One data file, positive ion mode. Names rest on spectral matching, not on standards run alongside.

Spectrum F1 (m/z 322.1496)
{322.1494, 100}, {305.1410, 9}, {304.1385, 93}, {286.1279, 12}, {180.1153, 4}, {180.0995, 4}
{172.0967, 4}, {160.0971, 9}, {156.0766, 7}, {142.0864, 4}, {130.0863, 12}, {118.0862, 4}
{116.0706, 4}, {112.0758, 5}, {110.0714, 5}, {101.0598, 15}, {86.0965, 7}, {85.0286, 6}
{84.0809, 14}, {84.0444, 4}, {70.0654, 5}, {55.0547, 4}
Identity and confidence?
Fragment formulas: 304.1385 C13H22NO7+, 101.0598 C5H9O2+. Ion C13H24NO8+, likely [M+H]+ of C13H23NO8; structure open. Eluted at 0.3 min.

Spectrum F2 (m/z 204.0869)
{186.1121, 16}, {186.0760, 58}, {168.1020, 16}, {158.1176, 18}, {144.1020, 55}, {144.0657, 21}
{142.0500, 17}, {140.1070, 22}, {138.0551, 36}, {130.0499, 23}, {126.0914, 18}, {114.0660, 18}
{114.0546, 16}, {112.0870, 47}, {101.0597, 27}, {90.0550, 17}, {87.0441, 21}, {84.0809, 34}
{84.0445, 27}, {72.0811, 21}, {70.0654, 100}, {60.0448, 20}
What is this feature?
The ion is C8H14NO5+. Eluted at 0.3 min.

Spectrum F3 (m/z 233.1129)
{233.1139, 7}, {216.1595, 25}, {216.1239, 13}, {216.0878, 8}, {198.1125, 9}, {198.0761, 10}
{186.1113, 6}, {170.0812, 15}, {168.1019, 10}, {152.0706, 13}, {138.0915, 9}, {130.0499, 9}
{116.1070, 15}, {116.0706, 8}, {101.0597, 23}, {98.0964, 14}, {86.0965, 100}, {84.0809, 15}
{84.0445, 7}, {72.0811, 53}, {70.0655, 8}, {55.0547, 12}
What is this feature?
Assigned ions: 101.0597 C5H9O2+, 86.0965 C5H12N+, 72.0811 C4H10N+. Ion C9H17N2O5+, likely [M+H]+ of C9H16N2O5; structure open. Likely class: Carboxylic acids and derivatives. Eluted at 0.3 min.

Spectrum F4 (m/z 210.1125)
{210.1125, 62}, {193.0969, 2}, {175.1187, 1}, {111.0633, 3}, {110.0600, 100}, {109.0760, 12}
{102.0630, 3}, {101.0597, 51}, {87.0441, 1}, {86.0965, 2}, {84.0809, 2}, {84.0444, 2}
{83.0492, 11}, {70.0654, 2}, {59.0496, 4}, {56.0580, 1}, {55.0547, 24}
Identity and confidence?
The ion is C11H16NO3+. Eluted at 0.3 min.
Chance of each structure for C11H15NO3 [M+H]+: 5-(4-methyl-2-oxo-1-pyridinyl)pentanoic acid, Cc1ccn(CCCCC(=O)O)c(=O)c1 0.06; 5-(3-methyl-2-oxo-1-pyridinyl)pentanoic acid, Cc1cccn(CCCCC(=O)O)c1=O 0.04; none of these 0.90

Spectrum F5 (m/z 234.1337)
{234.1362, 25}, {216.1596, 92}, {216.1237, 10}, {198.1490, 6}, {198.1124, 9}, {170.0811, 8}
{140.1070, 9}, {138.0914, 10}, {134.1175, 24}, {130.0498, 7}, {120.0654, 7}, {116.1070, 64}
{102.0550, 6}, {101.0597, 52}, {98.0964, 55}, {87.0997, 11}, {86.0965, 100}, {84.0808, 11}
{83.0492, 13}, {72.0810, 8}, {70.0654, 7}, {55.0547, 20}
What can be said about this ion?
Ion C10H20NO5+, likely [M+H]+ of C10H19NO5; structure open. Eluted at 0.4 min.

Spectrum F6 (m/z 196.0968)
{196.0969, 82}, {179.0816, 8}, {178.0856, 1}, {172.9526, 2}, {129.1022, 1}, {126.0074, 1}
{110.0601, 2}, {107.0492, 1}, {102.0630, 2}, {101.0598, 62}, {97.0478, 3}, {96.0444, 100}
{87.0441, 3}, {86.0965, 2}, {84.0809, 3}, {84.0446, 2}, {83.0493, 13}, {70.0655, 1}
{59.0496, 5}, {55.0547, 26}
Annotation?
The ion is C10H14NO3+. Eluted at 0.4 min.
Chance of each structure for C10H13NO3 [M+H]+: 5-(4-oxo-1-pyridinyl)pentanoic acid, O=C(O)CCCCn1ccc(=O)cc1 0.14; O=C([O-])CCCC[n+]1cccc(O)c1 (in silico) 0.03; none of these 0.83

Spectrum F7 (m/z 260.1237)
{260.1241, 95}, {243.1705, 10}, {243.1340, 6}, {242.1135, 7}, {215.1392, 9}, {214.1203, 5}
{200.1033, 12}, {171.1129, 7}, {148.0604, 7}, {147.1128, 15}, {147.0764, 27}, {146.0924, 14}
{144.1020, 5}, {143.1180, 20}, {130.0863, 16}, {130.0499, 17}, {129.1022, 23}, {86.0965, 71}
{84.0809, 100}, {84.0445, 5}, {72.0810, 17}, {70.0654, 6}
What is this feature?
Ion C10H18N3O5+, likely [M+H]+ of C10H17N3O5; structure open. Eluted at 0.4 min.

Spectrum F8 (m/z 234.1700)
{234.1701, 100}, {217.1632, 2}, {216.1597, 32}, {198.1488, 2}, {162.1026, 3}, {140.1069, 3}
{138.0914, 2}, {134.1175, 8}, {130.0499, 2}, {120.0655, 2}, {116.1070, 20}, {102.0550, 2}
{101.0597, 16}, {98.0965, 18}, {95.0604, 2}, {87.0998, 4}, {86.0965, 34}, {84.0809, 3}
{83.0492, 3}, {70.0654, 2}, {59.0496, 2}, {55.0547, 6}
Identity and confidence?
Assigned ions: 216.1597 C11H22NO3+, 116.1070 C6H14NO+, 86.0965 C5H12N+. Ion C11H24NO4+, likely [M+H]+ of C11H23NO4; structure open. Eluted at 0.4 min.
Chance of each structure for C11H23NO4 [M+H]+: CC(O)CN(CCCCC(=O)O)CC(C)O (in silico) 0.11; none of these 0.89

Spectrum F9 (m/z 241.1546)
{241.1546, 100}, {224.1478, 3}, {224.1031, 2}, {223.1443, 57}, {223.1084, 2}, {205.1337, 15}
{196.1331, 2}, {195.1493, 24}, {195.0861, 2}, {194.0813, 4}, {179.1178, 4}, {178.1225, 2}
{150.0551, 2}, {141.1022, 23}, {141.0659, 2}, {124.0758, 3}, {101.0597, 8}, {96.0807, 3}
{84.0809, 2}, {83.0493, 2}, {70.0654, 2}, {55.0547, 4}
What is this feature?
Peaks explained: 223.1443 C12H19N2O2+, 195.1493 C11H19N2O+, 141.1022 C7H13N2O+. The ion is C12H21N2O3+. Eluted at 0.4 min.
Chance of each structure for C12H20N2O3 [M+H]+: O=C(O)CCCCN1CCCC2C(=O)NCC21 0.18; none of these 0.82

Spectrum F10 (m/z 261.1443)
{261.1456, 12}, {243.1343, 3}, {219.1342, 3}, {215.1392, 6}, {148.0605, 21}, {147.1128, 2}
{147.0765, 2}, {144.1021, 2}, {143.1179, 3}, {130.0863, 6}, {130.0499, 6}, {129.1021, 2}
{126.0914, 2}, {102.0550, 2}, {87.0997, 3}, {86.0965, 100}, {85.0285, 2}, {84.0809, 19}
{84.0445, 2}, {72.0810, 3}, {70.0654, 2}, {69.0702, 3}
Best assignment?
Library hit: Leu-Glu; C11H20N2O5; [M+H]+; CC(C)CC(N)C(=O)NC(CCC(=O)O)C(=O)O. Regioisomers cannot be ruled out by MS2. Compound class: Carboxylic acids and derivatives. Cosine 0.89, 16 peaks. Eluted at 0.4 min.

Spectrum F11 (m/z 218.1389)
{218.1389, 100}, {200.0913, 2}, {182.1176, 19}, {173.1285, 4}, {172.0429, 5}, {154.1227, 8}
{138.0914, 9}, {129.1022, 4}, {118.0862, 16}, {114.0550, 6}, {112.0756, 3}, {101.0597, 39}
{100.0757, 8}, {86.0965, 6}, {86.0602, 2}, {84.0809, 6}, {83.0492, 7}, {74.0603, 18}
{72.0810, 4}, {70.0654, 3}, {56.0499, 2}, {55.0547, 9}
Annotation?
Fragments: 182.1176 C10H16NO2+, 118.0862 C5H12NO2+, 101.0597 C5H9O2+, 74.0603 C3H8NO+. The ion is C10H20NO4+. Eluted at 0.4 min.

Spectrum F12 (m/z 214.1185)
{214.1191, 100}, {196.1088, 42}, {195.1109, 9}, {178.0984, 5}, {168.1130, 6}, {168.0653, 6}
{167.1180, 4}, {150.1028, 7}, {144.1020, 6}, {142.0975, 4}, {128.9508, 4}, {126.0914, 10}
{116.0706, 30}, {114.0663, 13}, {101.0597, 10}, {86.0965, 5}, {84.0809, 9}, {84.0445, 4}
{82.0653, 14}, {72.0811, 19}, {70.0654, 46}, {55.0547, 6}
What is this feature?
Ion C9H16N3O3+, likely [M+H]+ of C9H15N3O3; structure open. Eluted at 0.4 min.
Chance of each structure for C9H15N3O3 [M+H]+: CC(C)C(NC(=O)C=CC(=N)N)C(=O)O (in silico) 0.10; none of these 0.90

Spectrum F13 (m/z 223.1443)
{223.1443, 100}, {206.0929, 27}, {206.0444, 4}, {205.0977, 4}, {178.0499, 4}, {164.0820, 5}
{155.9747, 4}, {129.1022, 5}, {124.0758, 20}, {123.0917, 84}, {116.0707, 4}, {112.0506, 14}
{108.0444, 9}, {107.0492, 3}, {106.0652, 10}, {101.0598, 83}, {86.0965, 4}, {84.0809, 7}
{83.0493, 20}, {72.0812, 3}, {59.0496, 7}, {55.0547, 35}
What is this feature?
Peaks explained: 123.0917 C7H11N2+, 101.0598 C5H9O2+, 83.0493 C5H7O+, 55.0547 C4H7+. The ion is C12H19N2O2+. Eluted at 0.4 min.

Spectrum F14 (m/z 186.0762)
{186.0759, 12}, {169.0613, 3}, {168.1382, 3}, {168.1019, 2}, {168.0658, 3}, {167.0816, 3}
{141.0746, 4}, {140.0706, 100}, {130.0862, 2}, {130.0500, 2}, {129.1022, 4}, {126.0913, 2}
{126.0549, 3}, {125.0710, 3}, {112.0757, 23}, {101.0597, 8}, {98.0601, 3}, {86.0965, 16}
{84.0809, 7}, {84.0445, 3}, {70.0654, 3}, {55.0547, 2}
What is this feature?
The ion is C8H12NO4+. Eluted at 0.4 min.

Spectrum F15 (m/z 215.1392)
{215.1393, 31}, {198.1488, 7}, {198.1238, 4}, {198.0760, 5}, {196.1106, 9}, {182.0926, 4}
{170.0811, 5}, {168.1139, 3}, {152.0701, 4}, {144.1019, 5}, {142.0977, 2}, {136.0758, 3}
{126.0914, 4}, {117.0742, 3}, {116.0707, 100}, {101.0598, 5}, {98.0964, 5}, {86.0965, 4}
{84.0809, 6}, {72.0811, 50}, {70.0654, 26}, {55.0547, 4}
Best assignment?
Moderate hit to Valylproline, CC(C)C(N)C(=O)N1CCCC1C(=O)O; C10H18N2O3 as [M+H]+. The formula is firmer than the structure. Compound class: Carboxylic acids and derivatives. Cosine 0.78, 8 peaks. Eluted at 0.4 min.

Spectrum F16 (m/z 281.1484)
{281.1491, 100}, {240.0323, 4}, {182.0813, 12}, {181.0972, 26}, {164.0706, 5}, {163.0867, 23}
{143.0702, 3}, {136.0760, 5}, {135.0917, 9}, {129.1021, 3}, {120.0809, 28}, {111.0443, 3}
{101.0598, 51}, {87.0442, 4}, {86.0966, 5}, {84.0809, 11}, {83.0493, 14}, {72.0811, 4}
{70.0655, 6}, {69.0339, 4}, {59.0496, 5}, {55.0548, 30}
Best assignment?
Fragments: 101.0598 C5H9O2+, 55.0548 C4H7+. Ion C14H21N2O4+; neutral C14H20N2O4, RDBE 6; structure open. Eluted at 0.4 min.

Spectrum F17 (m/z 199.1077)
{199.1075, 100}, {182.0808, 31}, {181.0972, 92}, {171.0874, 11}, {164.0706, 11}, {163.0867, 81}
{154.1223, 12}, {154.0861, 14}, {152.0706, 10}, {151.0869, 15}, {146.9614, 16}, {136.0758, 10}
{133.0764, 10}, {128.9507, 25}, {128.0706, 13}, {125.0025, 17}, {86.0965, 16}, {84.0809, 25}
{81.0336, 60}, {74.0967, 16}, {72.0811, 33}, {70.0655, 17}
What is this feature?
Ion C9H15N2O3+, likely [M+H]+ of C9H14N2O3; structure open. Eluted at 0.5 min.
Chance of each structure for C9H14N2O3 [M+H]+: 2-Methyl-3-(2',3',4'-trihydroxybutyl)pyrazine, Cc1nccnc1CC(O)C(O)CO 0.08; 4-(6-methylpyrazin-2-yl)butane-1,2,3-triol, Cc1cncc(CC(O)C(O)CO)n1 0.04; none of these 0.88

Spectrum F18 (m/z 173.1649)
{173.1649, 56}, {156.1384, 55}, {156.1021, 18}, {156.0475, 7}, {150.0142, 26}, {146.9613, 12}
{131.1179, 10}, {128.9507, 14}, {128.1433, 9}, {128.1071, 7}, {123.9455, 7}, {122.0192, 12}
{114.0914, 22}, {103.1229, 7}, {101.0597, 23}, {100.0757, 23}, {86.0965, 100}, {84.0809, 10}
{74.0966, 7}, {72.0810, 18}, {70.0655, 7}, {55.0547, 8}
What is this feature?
Ion C9H21N2O+, likely [M+H]+ of C9H20N2O; structure open. Eluted at 0.5 min.

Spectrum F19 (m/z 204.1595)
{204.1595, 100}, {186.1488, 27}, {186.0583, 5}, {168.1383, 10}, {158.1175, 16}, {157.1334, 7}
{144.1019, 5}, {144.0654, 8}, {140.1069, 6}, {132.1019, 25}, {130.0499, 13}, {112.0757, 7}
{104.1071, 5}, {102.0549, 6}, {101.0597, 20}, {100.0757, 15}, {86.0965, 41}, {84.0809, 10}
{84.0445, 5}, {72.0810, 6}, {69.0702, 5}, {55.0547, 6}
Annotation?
Ion C10H22NO3+, likely [M+H]+ of C10H21NO3; structure open. Eluted at 0.5 min.

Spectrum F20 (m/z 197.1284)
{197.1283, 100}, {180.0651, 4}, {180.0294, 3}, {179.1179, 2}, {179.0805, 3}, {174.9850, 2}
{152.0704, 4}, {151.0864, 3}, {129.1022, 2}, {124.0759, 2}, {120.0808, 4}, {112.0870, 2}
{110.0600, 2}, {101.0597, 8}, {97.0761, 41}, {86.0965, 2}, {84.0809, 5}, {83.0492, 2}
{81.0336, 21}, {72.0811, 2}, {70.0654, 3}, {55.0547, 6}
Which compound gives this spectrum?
Ion formula probably C10H17N2O2+. Eluted at 0.5 min.

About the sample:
Sample origin: Homo sapiens
Instrument: Q Exactive
Method: C18 RP UHPLC positive, Q Exactive
Material: stool
Treatment: stored dry (no buffer)
Dataset: Neurogerm Core buffer-stored samples.
